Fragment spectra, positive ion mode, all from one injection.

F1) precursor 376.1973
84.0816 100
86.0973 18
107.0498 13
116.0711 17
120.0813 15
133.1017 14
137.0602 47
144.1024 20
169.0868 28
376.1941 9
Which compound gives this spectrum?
Best ion formula, uncertain: C17H30NO8+. It comes off at 9.0 min.
Annotated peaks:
- 107.0498: C7H7O+
- 133.1017: C10H13+
- 137.0602: C8H9O2+
- 169.0868: C9H13O3+
- 376.1941: C17H30NO8+ precursor

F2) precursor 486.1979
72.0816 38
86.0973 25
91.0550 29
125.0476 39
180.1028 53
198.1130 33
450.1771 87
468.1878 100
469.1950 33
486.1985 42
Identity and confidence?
Ion C22H32NO11+, likely [M+H]+ of C22H31NO11; structure open. It comes off at 9.0 min.
Annotated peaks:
- 72.0816: C4H10N+
- 86.0973: C5H12N+
- 91.0550: C7H7+
- 125.0476: C6H7NO2+•
- 180.1028: C10H14NO2+
- 198.1130: C10H16NO3+
- 450.1771: C22H28NO9+ loss of 2 H2O
- 468.1878: C22H30NO10+ loss of H2O
- 486.1985: C22H32NO11+ precursor

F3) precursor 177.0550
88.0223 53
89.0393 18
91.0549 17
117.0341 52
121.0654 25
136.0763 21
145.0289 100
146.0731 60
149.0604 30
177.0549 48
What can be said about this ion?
Ion C10H9O3+, likely [M+H]+ of C10H8O3; structure open. It comes off at 9.1 min.
Annotated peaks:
- 89.0393: C7H5+ loss of C3H4O3
- 91.0549: C7H7+ loss of C3H2O3
- 117.0341: C8H5O+ loss of C2H4O2
- 121.0654: C8H9O+ loss of C2O2
- 145.0289: C9H5O2+ loss of CH4O
- 149.0604: C9H9O2+ loss of CO
- 177.0549: C10H9O3+ precursor

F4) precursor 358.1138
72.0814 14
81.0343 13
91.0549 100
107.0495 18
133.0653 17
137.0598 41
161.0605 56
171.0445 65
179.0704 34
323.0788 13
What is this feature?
Composition C15H20NO9+; not identified further. It comes off at 9.1 min.
Annotated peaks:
- 81.0343: C5H5O+
- 91.0549: C7H7+
- 107.0495: C7H7O+
- 133.0653: C9H9O+
- 137.0598: C8H9O2+
- 161.0605: C10H9O2+
- 171.0445: C11H7O2+
- 179.0704: C10H11O3+

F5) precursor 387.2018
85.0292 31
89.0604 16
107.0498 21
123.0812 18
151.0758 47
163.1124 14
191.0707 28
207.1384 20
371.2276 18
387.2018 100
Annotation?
Ion C19H31O8+, likely [M+H]+ of C19H30O8; structure open. It comes off at 9.1 min.
Annotated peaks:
- 85.0292: C4H5O2+
- 89.0604: C4H9O2+
- 107.0498: C7H7O+
- 123.0812: C8H11O+
- 151.0758: C9H11O2+
- 163.1124: C11H15O+
- 191.0707: C11H11O3+
- 207.1384: C13H19O2+
- 387.2018: C19H31O8+ precursor

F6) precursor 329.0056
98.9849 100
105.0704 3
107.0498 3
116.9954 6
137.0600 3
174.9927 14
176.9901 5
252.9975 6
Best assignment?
No annotation. It comes off at 9.2 min.

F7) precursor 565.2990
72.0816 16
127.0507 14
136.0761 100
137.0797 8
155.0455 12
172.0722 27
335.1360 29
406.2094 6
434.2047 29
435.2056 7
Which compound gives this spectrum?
Ion C26H41N6O8+, likely [M+H]+ of C26H40N6O8; structure open. It comes off at 9.2 min.
Annotated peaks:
- 72.0816: C4H10N+
- 127.0507: C5H7N2O2+
- 136.0761: C8H10NO+
- 155.0455: C6H7N2O3+
- 172.0722: C6H10N3O3+
- 335.1360: C15H19N4O5+
- 406.2094: C19H28N5O5+
- 434.2047: C20H28N5O6+

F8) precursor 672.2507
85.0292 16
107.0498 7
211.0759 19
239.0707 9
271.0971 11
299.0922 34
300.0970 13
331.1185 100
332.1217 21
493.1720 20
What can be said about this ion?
Ion C30H42NO16+, likely [M+NH4]+ of C30H38O16; structure open. It comes off at 9.3 min.
Annotated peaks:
- 85.0292: C4H5O2+
- 107.0498: C7H7O+
- 211.0759: C14H11O2+
- 239.0707: C15H11O3+
- 271.0971: C16H15O4+
- 299.0922: C17H15O5+
- 331.1185: C18H19O6+
- 493.1720: C24H29O11+

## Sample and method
Organism: Cyrtopodium glutiniferum
Acquired on: Q Exactive Plus
Preparation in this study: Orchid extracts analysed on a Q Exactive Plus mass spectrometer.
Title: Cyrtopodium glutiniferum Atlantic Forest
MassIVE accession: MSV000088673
